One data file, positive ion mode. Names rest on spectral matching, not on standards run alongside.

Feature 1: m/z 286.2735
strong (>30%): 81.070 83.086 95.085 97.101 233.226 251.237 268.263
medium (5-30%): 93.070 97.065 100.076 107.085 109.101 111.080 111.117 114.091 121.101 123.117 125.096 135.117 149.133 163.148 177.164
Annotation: Composition C17H36NO2+; not identified further. RT 13.0 min.
Peaks: 268.263 C17H34NO+ (loss of H2O); 251.237 C17H31O+ (loss of H2O + NH3); 233.226 C17H29+ (loss of 2 H2O + NH3); 149.133 C11H17+; 135.117 C10H15+; 125.096 C8H13O+; 123.117 C9H15+; 121.101 C9H13+; 114.091 C6H12NO+; 111.117 C8H15+; 111.080 C7H11O+; 109.101 C8H13+; 107.085 C8H11+; 100.076 C5H10NO+; 97.101 C7H13+; 97.065 C6H9O+; 95.085 C7H11+; 93.070 C7H9+; 83.086 C6H11+; 81.070 C6H9+

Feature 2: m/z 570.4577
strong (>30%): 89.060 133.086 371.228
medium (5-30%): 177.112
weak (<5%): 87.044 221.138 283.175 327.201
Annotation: C29H64NO9+; most likely C29H60O9 as [M+NH4]+. No structure assigned. RT 13.0 min.
Peaks: 371.228 C16H35O9+; 177.112 C8H17O4+; 133.086 C6H13O3+; 89.060 C4H9O2+; 87.044 C4H7O2+
Structure candidates for C29H60O9 [M+NH4]+, most likely first: CCCCCCCCCCCC(C)OCCOCCOCCOCCOCCOCCOCCOCCO, p=26%; CCCCCCCCCCCCCOCCOCCOCCOCCOCCOCCOCCOCCO, p=14%; CCCCCCCCCCC(CC)OCCOCCOCCOCCOCCOCCOCCOCCO (in silico), p=4%; CCCCCCC(CCCCCC)OCCOCCOCCOCCOCCOCCOCCOCCO (in silico), p=3%; none of these, p=53%

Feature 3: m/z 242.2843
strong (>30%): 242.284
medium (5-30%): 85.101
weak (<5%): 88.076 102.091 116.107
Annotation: Composition C16H36N+; not identified further. RT 13.0 min.
Peaks: 242.284 C16H36N+ (precursor); 85.101 C6H13+

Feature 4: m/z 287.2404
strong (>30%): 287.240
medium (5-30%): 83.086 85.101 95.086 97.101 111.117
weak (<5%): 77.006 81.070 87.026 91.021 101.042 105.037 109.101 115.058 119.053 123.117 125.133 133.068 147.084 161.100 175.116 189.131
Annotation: C17H35OS+; most likely C17H34OS as [M+H]+. No structure assigned. RT 13.0 min.
Peaks: 287.240 C17H35OS+ (precursor); 189.131 C10H21OS+ (loss of C7H14); 175.116 C9H19OS+; 161.100 C8H17OS+; 147.084 C7H15OS+; 133.068 C6H13OS+; 125.133 C9H17+; 123.117 C9H15+; 119.053 C5H11OS+; 115.058 C6H11S+; 111.117 C8H15+; 109.101 C8H13+; 105.037 C4H9OS+; 101.042 C5H9S+; 97.101 C7H13+; 95.086 C7H11+; 91.021 C3H7OS+; 87.026 C4H7S+; 85.101 C6H13+; 83.086 C6H11+; 81.070 C6H9+; 77.006 C2H5OS+

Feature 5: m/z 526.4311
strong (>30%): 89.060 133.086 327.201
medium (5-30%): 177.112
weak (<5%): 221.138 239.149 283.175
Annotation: C27H60NO8+; most likely C27H56O8 as [M+NH4]+. No structure assigned. RT 13.1 min.
Peaks: 327.201 C14H31O8+; 283.175 C12H27O7+; 239.149 C10H23O6+
Structure candidates for C27H56O8 [M+NH4]+, most likely first: CCCCCCCCCCCCCOCCOCCOCCOCCOCCOCCOCCO, p=19%; CCCCCCCCCCCC(C)OCCOCCOCCOCCOCCOCCOCCO (in silico), p=10%; none of these, p=71%

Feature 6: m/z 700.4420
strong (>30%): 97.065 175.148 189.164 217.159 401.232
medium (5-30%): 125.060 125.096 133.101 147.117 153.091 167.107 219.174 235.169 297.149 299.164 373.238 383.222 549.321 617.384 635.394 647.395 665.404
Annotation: C40H62NO9+; most likely C40H58O9 as [M+NH4]+. No structure assigned. RT 13.1 min.
Peaks: 665.404 C40H57O8+ (loss of H2O + NH3); 647.395 C40H55O7+ (loss of 2 H2O + NH3); 635.394 C39H55O7+ (loss of CH7NO2); 617.384 C39H53O6+ (loss of CH9NO3); 401.232 C24H33O5+; 383.222 C24H31O4+; 373.238 C23H33O4+; 299.164 C19H23O3+; 297.149 C19H21O3+; 235.169 C15H23O2+; 219.174 C15H23O+; 217.159 C15H21O+; 189.164 C14H21+; 175.148 C13H19+; 167.107 C10H15O2+; 153.091 C9H13O2+; 147.117 C11H15+; 133.101 C10H13+; 125.096 C8H13O+; 125.060 C7H9O2+; 97.065 C6H9O+

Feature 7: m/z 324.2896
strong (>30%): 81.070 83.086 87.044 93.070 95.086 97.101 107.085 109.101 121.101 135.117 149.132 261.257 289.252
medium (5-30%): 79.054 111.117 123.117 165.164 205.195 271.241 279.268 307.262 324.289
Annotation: Composition C20H38NO2+; not identified further. RT 13.1 min.
Peaks: 324.289 C20H38NO2+ (precursor); 307.262 C20H35O2+ (loss of NH3); 289.252 C20H33O+ (loss of H2O + NH3); 279.268 C19H35O+ (loss of CH3NO); 271.241 C20H31+ (loss of 2 H2O + NH3); 261.257 C19H33+ (loss of CH5NO2); 205.195 C15H25+; 165.164 C12H21+; 149.132 C11H17+; 135.117 C10H15+; 123.117 C9H15+; 121.101 C9H13+; 111.117 C8H15+; 109.101 C8H13+; 107.085 C8H11+; 97.101 C7H13+; 95.086 C7H11+; 93.070 C7H9+; 87.044 C4H7O2+; 83.086 C6H11+; 81.070 C6H9+; 79.054 C6H7+

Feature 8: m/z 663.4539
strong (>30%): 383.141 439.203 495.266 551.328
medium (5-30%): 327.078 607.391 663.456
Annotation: Putatively Tris(2,4-di-tert-butylphenyl)phosphate (C42H63O4P, [M+H]+): CC(C)(C)c1ccc(OP(=O)(Oc2ccc(C(C)(C)C)cc2C(C)(C)C)Oc2ccc(C(C)(C)C)cc2C(C)(C)C)c(C(C)(C)C)c1. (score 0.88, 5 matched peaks). RT 13.1 min.
Peaks: 663.456 C42H64O4P+ (precursor); 607.391 C38H56O4P+ (loss of C4H8); 551.328 C34H48O4P+; 495.266 C30H40O4P+; 439.203 C26H32O4P+; 383.141 C22H24O4P+

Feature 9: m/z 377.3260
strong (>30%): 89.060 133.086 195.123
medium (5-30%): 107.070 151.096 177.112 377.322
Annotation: C21H45O5+; most likely C21H44O5 as [M+H]+. No structure assigned. RT 13.2 min.
Peaks: 377.322 C21H45O5+ (precursor); 195.123 C8H19O5+; 151.096 C6H15O4+; 107.070 C4H11O3+
Structure candidates for C21H44O5 [M+H]+, most likely first: 2-[2-[2-(2-tridecoxyethoxy)ethoxy]ethoxy]ethanol, CCCCCCCCCCCCCOCCOCCOCCOCCO, p=46%; 2-[2-[2-[2-(11-methyldodecoxy)ethoxy]ethoxy]ethoxy]ethanol, CC(C)CCCCCCCCCCOCCOCCOCCOCCO, p=3%; none of these, p=51%

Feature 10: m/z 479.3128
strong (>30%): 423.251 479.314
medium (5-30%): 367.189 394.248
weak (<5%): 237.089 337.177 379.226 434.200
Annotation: Composition C29H44NaO4+; not identified further. Another ion of the same compound would help confirm this. RT 13.2 min.
Peaks: 479.314 C29H44NaO4+ (precursor); 423.251 C25H36NaO4+ (loss of C4H8); 379.226 C23H32NaO3+; 367.189 C21H28NaO4+; 337.177 C20H26NaO3+; 237.089 C14H14NaO2+

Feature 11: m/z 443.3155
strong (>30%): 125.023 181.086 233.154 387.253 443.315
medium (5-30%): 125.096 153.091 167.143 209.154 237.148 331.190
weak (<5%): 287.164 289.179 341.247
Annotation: C28H43O4+; most likely C28H42O4 as [M+H]+. No structure assigned. RT 13.2 min.
Peaks: 443.315 C28H43O4+ (precursor); 387.253 C24H35O4+ (loss of C4H8); 331.190 C20H27O4+; 289.179 C18H25O3+; 287.164 C18H23O3+; 237.148 C14H21O3+; 233.154 C15H21O2+; 209.154 C13H21O2+; 181.086 C10H13O3+; 167.143 C11H19O+; 153.091 C9H13O2+; 125.096 C8H13O+; 125.023 C6H5O3+

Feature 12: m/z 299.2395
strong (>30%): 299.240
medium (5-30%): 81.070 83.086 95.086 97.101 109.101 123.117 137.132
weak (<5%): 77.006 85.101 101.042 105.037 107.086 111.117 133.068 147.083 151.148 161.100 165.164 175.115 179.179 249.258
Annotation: C18H35OS+; most likely C18H34OS as [M+H]+. No structure assigned. RT 13.2 min.
Peaks: 299.240 C18H35OS+ (precursor); 249.258 C18H33+ (loss of H2OS); 179.179 C13H23+; 175.115 C9H19OS+; 165.164 C12H21+; 161.100 C8H17OS+; 151.148 C11H19+; 147.083 C7H15OS+; 137.132 C10H17+; 133.068 C6H13OS+; 123.117 C9H15+; 111.117 C8H15+; 109.101 C8H13+; 107.086 C8H11+; 105.037 C4H9OS+; 101.042 C5H9S+; 97.101 C7H13+; 95.086 C7H11+; 85.101 C6H13+; 83.086 C6H11+; 81.070 C6H9+; 77.006 C2H5OS+

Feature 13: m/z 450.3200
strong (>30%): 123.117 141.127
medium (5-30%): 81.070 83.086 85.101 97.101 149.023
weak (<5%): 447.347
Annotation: C26H44NO5+; most likely C26H40O5 as [M+NH4]+. No structure assigned. RT 13.2 min.
Peaks: 149.023 C8H5O3+; 141.127 C9H17O+; 123.117 C9H15+; 97.101 C7H13+; 85.101 C6H13+; 83.086 C6H11+; 81.070 C6H9+

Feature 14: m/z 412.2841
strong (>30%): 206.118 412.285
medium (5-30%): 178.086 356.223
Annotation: C26H38NO3+; most likely C26H37NO3 as [M+H]+. No structure assigned. Likely class: Benzene and substituted derivatives. RT 13.2 min.
Peaks: 412.285 C26H38NO3+ (precursor); 356.223 C22H30NO3+ (loss of C4H8); 206.118 C12H16NO2+; 178.086 C10H12NO2+

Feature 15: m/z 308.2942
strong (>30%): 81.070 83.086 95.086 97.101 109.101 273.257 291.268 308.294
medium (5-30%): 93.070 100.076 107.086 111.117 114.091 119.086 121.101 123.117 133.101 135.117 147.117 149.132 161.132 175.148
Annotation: Composition C20H38NO+; not identified further. RT 13.3 min.
Peaks: 308.294 C20H38NO+ (precursor); 291.268 C20H35O+ (loss of NH3); 273.257 C20H33+ (loss of H2O + NH3); 161.132 C12H17+; 149.132 C11H17+; 147.117 C11H15+; 135.117 C10H15+; 133.101 C10H13+; 123.117 C9H15+; 121.101 C9H13+; 119.086 C9H11+; 114.091 C6H12NO+; 111.117 C8H15+; 109.101 C8H13+; 107.086 C8H11+; 100.076 C5H10NO+; 97.101 C7H13+; 95.086 C7H11+; 93.070 C7H9+; 83.086 C6H11+; 81.070 C6H9+

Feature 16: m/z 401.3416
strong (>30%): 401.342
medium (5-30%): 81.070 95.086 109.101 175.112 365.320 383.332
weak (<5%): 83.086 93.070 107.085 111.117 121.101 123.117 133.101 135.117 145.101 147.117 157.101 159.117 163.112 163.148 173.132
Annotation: 7-Oxocholesterol, C27H44O2, [M+H]+, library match (level 2). SMILES CC(C)CCCC(C)C1CCC2C3C(=O)C=C4CC(O)CCC4(C)C3CCC12C The isomer Calcidiol (C=C1CCC(O)CC1=CC=C1CCCC2(C)C1CCC2C(C)CCCC(C)(C)O) fits about as well. RT 13.3 min.
Peaks: 401.342 C27H45O2+ (precursor); 383.332 C27H43O+ (loss of H2O); 365.320 C27H41+ (loss of 2 H2O); 175.112 C12H15O+; 173.132 C13H17+; 163.112 C11H15O+; 159.117 C12H15+; 157.101 C12H13+; 147.117 C11H15+; 145.101 C11H13+; 135.117 C10H15+; 133.101 C10H13+; 123.117 C9H15+; 121.101 C9H13+; 109.101 C8H13+; 107.085 C8H11+; 95.086 C7H11+; 93.070 C7H9+; 83.086 C6H11+; 81.070 C6H9+

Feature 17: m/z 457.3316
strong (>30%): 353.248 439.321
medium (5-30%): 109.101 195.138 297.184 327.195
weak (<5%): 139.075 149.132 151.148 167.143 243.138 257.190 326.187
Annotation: Composition C29H45O4+; not identified further. RT 13.3 min.
Peaks: 439.321 C29H43O3+ (loss of H2O); 353.248 C24H33O2+; 327.195 C21H27O3+; 297.184 C20H25O2+; 195.138 C12H19O2+; 109.101 C8H13+

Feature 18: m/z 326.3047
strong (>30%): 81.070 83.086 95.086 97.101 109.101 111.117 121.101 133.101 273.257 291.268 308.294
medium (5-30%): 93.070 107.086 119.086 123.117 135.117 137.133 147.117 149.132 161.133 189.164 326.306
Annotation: Composition C20H40NO2+; not identified further. RT 13.3 min.
Peaks: 326.306 C20H40NO2+ (precursor); 308.294 C20H38NO+ (loss of H2O); 291.268 C20H35O+ (loss of H2O + NH3); 273.257 C20H33+ (loss of 2 H2O + NH3); 161.133 C12H17+; 149.132 C11H17+; 147.117 C11H15+; 137.133 C10H17+; 135.117 C10H15+; 133.101 C10H13+; 123.117 C9H15+; 121.101 C9H13+; 119.086 C9H11+; 111.117 C8H15+; 109.101 C8H13+; 107.086 C8H11+; 97.101 C7H13+; 95.086 C7H11+; 93.070 C7H9+; 83.086 C6H11+; 81.070 C6H9+

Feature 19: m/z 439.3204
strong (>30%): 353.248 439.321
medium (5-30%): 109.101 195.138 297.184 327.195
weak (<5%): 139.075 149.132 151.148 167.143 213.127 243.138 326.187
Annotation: Composition C29H43O3+; not identified further. RT 13.3 min.
Peaks: 439.321 C29H43O3+ (precursor); 353.248 C24H33O2+ (loss of C5H10O); 327.195 C21H27O3+; 297.184 C20H25O2+; 195.138 C12H19O2+; 109.101 C8H13+

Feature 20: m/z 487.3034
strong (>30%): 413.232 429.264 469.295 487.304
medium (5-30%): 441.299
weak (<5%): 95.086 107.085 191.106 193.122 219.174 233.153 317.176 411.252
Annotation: Composition C29H43O6+; not identified further. RT 13.4 min.
Peaks: 487.304 C29H43O6+ (precursor); 469.295 C29H41O5+ (loss of H2O); 441.299 C28H41O4+ (loss of CH2O2); 429.264 C26H37O5+ (loss of C3H6O); 413.232 C25H33O5+ (loss of C4H10O); 411.252 C26H35O4+ (loss of C3H8O2); 317.176 C19H25O4+; 233.153 C15H21O2+; 193.122 C12H17O2+; 95.086 C7H11+
